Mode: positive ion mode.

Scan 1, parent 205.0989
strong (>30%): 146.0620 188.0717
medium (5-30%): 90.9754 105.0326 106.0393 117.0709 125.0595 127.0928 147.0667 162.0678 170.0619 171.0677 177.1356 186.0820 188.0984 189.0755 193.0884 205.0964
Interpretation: C11H13N2O2+; most likely C11H12N2O2 as [M+H]+. No structure assigned. Confidence 0.92. Retention 1.0 min.
Chance of each structure for C11H12N2O2 [M+H]+: Tryptophan, NC(Cc1c[nH]c2ccccc12)C(=O)O, p=12% | 2-(1H-indol-3-ylmethylamino)acetic acid, O=C(O)CNCc1c[nH]c2ccccc12, p=9% | not listed, p=79%
Annotated peaks: 188.0717: C11H10NO2+ (NH3 lost) | 170.0619: C11H8NO+ (H2O + NH3 lost) | 146.0620: C9H8NO+ (C2H5NO lost) | 125.0595: C7H9O2+ (C4H4N2 lost) | 117.0709: C9H9+ (C2H4N2O2 lost)

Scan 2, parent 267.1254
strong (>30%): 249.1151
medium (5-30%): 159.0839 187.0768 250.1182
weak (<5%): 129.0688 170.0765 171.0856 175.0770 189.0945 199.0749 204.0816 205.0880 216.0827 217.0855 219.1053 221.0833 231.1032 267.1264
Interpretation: C14H19O5+; most likely C14H18O5 as [M+H]+. No structure assigned. Confidence 0.94. Retention 2.7 min.
Annotated peaks: 267.1264: C14H19O5+ (precursor) | 249.1151: C14H17O4+ (H2O lost) | 187.0768: C12H11O2+ (C2H8O3 lost)

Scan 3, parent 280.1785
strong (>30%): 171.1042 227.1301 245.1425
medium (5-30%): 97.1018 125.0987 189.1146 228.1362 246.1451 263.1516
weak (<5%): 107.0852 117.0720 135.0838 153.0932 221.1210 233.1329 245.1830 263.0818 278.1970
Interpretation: C12H26NO6+; most likely C12H22O6 as [M+NH4]+. No structure assigned. Confidence 0.95. Retention 3.0 min.
Annotated peaks: 263.1516: C12H23O6+ (NH3 lost) | 245.1425: C12H21O5+ (H2O + NH3 lost) | 227.1301: C12H19O4+ (2 H2O + NH3 lost) | 189.1146: C9H17O4+ (C3H9NO2 lost) | 171.1042: C9H15O3+ (C3H11NO3 lost) | 125.0987: C8H13O+ (C4H13NO5 lost) | 117.0720: C9H9+ (C3H17NO6 lost) | 107.0852: C8H11+ (C4H15NO6 lost) | 97.1018: C7H13+ (C5H13NO6 lost)

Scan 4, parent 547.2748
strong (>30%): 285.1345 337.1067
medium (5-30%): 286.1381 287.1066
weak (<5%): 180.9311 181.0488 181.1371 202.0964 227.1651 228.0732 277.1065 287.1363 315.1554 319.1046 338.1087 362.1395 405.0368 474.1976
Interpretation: C24H44NaO12+; most likely C12H22O6 as [2M+Na]+. No structure assigned. This ion alone may not settle the call. Confidence 0.93. Retention 3.0 min.

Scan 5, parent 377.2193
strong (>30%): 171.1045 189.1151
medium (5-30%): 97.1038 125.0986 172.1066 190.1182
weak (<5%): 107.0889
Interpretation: Ion formula C18H33O8+; adduct and structure open. Class: Fatty Acyls. Confidence 1.00. Retention 3.0 min.
Annotated peaks: 189.1151: C9H17O4+ (C9H16O4 lost) | 171.1045: C9H15O3+ | 125.0986: C8H13O+

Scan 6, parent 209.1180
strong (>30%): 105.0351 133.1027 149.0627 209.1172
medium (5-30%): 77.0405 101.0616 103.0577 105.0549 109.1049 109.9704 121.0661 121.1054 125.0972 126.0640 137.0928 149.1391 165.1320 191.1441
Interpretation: Ion formula C12H17O3+; adduct and structure open. Confidence 0.93. Retention 3.5 min.
Annotated peaks: 209.1172: C12H17O3+ (precursor) | 149.0627: C9H9O2+ (C3H8O lost) | 133.1027: C10H13+ (C2H4O3 lost) | 125.0972: C8H13O+ (C4H4O2 lost) | 121.0661: C8H9O+ (C4H8O2 lost) | 105.0549: C4H9O3+ (C8H8 lost) | 105.0351: C7H5O+ (C5H12O2 lost) | 101.0616: C5H9O2+ (C7H8O lost) | 77.0405: C6H5+ (C6H12O3 lost)

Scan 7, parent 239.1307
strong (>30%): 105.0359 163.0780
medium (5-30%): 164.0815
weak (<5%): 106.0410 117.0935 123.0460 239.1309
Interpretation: C13H19O4+; most likely C13H18O4 as [M+H]+. No structure assigned. Class: Benzene and substituted derivatives. Confidence 1.00. Retention 4.0 min.
Chance of each structure for C13H18O4 [M+H]+: 1-(2-hydroxypropoxy)propan-2-yl benzoate, CC(O)COCC(C)OC(=O)c1ccccc1, p=30% | 3-(3-hydroxypropoxy)propyl benzoate, O=C(OCCCOCCCO)c1ccccc1, p=12% | 2-(2-hydroxypropoxy)propyl benzoate, CC(O)COC(C)COC(=O)c1ccccc1, p=6% | 1-(1-hydroxypropan-2-yloxy)propan-2-yl benzoate, CC(CO)OCC(C)OC(=O)c1ccccc1, p=6% | 2-(1-hydroxypropan-2-yloxy)propyl benzoate, CC(CO)OC(C)COC(=O)c1ccccc1, p=3% | not listed, p=43%
Annotated peaks: 239.1309: C13H19O4+ (precursor) | 163.0780: C10H11O2+ (C3H8O2 lost) | 105.0359: C7H5O+ (C6H14O3 lost)

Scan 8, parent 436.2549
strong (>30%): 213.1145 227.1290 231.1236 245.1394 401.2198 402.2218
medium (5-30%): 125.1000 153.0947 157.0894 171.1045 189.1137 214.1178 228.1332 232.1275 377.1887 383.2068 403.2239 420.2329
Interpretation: Ion formula C20H38NO9+; adduct and structure open. Class: Glycerolipids. Confidence 0.99. Retention 4.1 min.
Annotated peaks: 401.2198: C20H33O8+ (H2O + NH3 lost) | 383.2068: C20H31O7+ (2 H2O + NH3 lost) | 245.1394: C12H21O5+ (C8H17NO4 lost) | 231.1236: C11H19O5+ | 227.1290: C12H19O4+ | 213.1145: C11H17O4+ | 189.1137: C9H17O4+ | 171.1045: C9H15O3+

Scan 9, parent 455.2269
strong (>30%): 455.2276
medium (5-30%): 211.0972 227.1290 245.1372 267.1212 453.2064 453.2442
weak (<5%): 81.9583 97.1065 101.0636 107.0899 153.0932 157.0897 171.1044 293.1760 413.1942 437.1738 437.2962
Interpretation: Tentative composition C21H36NaO9+. Retention 4.3 min.
Annotated peaks: 455.2276: C21H36NaO9+ (precursor) | 293.1760: C15H26NaO4+ (C6H10O5 lost) | 267.1212: C12H20NaO5+ (C9H16O4 lost) | 171.1044: C9H15O3+ | 153.0932: C9H13O2+

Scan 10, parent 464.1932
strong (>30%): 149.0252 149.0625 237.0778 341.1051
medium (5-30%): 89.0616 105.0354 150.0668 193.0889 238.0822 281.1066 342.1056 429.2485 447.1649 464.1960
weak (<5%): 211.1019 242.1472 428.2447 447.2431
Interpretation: C23H30NO9+; most likely C23H26O9 as [M+NH4]+. No structure assigned. Class: Benzene and substituted derivatives. Confidence 0.93. Retention 4.6 min.
Chance of each structure for C23H26O9 [M+NH4]+: O=C(OCCOCCOC(=O)c1ccccc1C(=O)OCCOCCO)c1ccccc1 (in silico), p=23% | not listed, p=77%
Annotated peaks: 464.1960: C23H30NO9+ (precursor) | 447.1649: C23H27O9+ (NH3 lost) | 237.0778: C12H13O5+ | 193.0889: C11H13O3+ | 149.0625: C9H9O2+ | 149.0252: C8H5O3+ | 105.0354: C7H5O+ | 89.0616: C4H9O2+

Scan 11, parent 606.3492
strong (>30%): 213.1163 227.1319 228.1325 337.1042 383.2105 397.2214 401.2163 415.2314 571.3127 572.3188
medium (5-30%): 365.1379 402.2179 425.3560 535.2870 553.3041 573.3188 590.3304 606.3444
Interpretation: Ion formula C29H52NO12+; adduct and structure open. Class: Glycerolipids. Confidence 0.98. Retention 5.1 min.
Annotated peaks: 571.3127: C29H47O11+ (H2O + NH3 lost) | 553.3041: C29H45O10+ (2 H2O + NH3 lost) | 401.2163: C20H33O8+ | 397.2214: C21H33O7+ | 383.2105: C20H31O7+

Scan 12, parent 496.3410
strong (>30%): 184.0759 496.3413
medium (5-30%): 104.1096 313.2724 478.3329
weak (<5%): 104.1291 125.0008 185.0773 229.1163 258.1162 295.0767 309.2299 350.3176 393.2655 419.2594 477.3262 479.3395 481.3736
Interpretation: Ion formula C24H51NO7P+; adduct and structure open. Class: Glycerophospholipids. Confidence 0.99. Retention 6.0 min.
Annotated peaks: 496.3413: C24H51NO7P+ (precursor) | 478.3329: C24H49NO6P+ (H2O lost) | 104.1096: C5H14NO+

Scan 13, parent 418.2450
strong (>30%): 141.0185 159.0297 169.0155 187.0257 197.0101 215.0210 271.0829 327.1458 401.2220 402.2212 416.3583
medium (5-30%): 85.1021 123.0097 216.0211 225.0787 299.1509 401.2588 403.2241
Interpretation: C20H36NO8+; most likely C20H32O8 as [M+NH4]+. No structure assigned. Class: Carboxylic acids and derivatives. Confidence 0.91. Retention 6.3 min.
Annotated peaks: 401.2220: C20H33O8+ (NH3 lost) | 299.1509: C15H23O6+ (C5H13NO2 lost) | 225.0787: C11H13O5+ (C9H23NO3 lost) | 215.0210: C8H7O7+ | 197.0101: C8H5O6+ | 187.0257: C7H7O6+ | 169.0155: C7H5O5+ | 159.0297: C6H7O5+ | 141.0185: C6H5O4+ | 85.1021: C6H13+

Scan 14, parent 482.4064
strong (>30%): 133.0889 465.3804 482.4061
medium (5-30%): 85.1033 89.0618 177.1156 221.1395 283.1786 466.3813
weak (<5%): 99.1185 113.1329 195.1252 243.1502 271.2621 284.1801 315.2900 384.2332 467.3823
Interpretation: Ion formula C25H56NO7+; adduct and structure open. Class: Organooxygen compounds. Confidence 0.94. Retention 6.6 min.
Annotated peaks: 482.4061: C25H56NO7+ (precursor) | 465.3804: C25H53O7+ (NH3 lost) | 283.1786: C12H27O7+ (C13H29N lost) | 195.1252: C8H19O5+ | 113.1329: C8H17+ | 99.1185: C7H15+ | 85.1033: C6H13+

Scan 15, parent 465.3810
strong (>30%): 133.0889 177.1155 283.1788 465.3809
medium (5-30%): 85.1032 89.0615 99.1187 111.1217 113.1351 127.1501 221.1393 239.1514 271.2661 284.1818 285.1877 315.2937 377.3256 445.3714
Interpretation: C25H53O7+; most likely C25H52O7 as [M+H]+. No structure assigned. Confidence 0.96. Retention 6.6 min.
Chance of each structure for C25H52O7 [M+H]+: CCCCCCCCCCCCCOCCOCCOCCOCCOCCOCCO, p=34% | CC(C)CCCCCCCCCCOCCOCCOCCOCCOCCOCCO, p=13% | not listed, p=53%
Annotated peaks: 465.3809: C25H53O7+ (precursor) | 377.3256: C21H45O5+ (C4H8O2 lost) | 315.2937: C19H39O3+ (C6H14O4 lost) | 283.1788: C12H27O7+ (C13H26 lost) | 271.2661: C17H35O2+ (C8H18O5 lost) | 239.1514: C10H23O6+ | 177.1155: C8H17O4+ | 127.1501: C9H19+ | 113.1351: C8H17+ | 99.1187: C7H15+ | 85.1032: C6H13+

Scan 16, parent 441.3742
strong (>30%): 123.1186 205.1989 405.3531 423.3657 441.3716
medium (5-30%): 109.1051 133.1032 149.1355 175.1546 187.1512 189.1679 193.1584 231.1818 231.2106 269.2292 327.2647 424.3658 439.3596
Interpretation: Ion formula C30H49O2+; adduct and structure open. Confidence 0.98. Retention 7.7 min.
Chance of each structure for C30H52O4 [M+H-2H2O]+: Protopanaxatriol, CC(C)=CCCC(C)(O)C1CCC2(C)C1C(O)CC1C3(C)CCC(O)C(C)(C)C3C(O)CC12C, p=30% | not listed, p=70%
Annotated peaks: 441.3716: C30H49O2+ (precursor) | 423.3657: C30H47O+ (H2O lost) | 405.3531: C30H45+ (2 H2O lost) | 269.2292: C20H29+ (C10H20O2 lost) | 231.2106: C17H27+ | 205.1989: C15H25+ | 193.1584: C13H21O+ | 187.1512: C14H19+ | 149.1355: C11H17+ | 133.1032: C10H13+ | 123.1186: C9H15+

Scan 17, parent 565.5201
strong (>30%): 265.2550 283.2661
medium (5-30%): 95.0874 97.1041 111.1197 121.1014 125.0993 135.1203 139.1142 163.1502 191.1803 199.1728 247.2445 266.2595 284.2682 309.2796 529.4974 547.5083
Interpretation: Ion formula C36H69O4+; adduct and structure open. Confidence 1.00. Retention 7.8 min.
Annotated peaks: 547.5083: C36H67O3+ (H2O lost) | 529.4974: C36H65O2+ (2 H2O lost) | 309.2796: C20H37O2+ | 283.2661: C18H35O2+ | 265.2550: C18H33O+ | 247.2445: C18H31+ | 199.1728: C12H23O2+ | 191.1803: C14H23+ | 163.1502: C12H19+ | 139.1142: C9H15O+ | 121.1014: C9H13+ | 95.0874: C7H11+

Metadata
Sample origin: Homo sapiens
MS platform: maXis
Preparation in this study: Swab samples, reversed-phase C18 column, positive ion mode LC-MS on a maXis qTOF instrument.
Material: skin swab, foot
Method: C18 column, positive mode, maXis
Study: Surferbiome Morocco
